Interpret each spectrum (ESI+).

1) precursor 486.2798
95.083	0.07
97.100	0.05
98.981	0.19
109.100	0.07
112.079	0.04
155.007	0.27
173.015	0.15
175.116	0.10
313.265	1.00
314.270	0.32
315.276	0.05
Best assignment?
Ion formula C21H45NO9P+; adduct and structure open. Class: Glycerophospholipids. Estimated probability 0.98. RT = 409 s.
Peak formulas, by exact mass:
109.100 = C8H13+
97.100 = C7H13+

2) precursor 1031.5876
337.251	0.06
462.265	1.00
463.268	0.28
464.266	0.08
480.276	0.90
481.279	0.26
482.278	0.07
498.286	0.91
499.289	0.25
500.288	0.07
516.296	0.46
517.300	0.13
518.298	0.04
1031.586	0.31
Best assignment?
Ion formula C52H91N2O14S2+; adduct and structure open. Class: Steroids and steroid derivatives. Estimated probability 1.00. RT = 269 s

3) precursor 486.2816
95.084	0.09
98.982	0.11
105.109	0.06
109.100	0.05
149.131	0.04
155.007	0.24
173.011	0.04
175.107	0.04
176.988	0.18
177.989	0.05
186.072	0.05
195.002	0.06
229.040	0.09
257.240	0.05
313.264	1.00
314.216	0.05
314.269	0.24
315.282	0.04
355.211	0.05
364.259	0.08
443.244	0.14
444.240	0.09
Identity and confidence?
Ion formula C21H45NO9P+; adduct and structure open. Class: Glycerophospholipids. Estimated probability 0.98. RT = 414 s.
Peak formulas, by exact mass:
364.259 = C18H39NO4P+ loss of C3H6O5
355.211 = C19H31O6+ loss of C2H14NO3P
109.100 = C8H13+
95.084 = C7H11+

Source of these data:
Organism: Mus musculus
Acquired on: maXis
Preparation in this study: Frozen tissue extracted with methanol-water (7:3), sulfadimethoxine internal standard; reverse phase C18 LC, ESI positive, maXis Impact HD QTOF.
Health: healthy
Treatment: gavage of Taurocholic acid
Background: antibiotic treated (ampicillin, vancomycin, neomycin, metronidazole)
Material: duodenum
Extract: methanol-water (7:3)
Method: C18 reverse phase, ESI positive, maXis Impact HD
Study: Antibiotic Mice All Tissue
Accession: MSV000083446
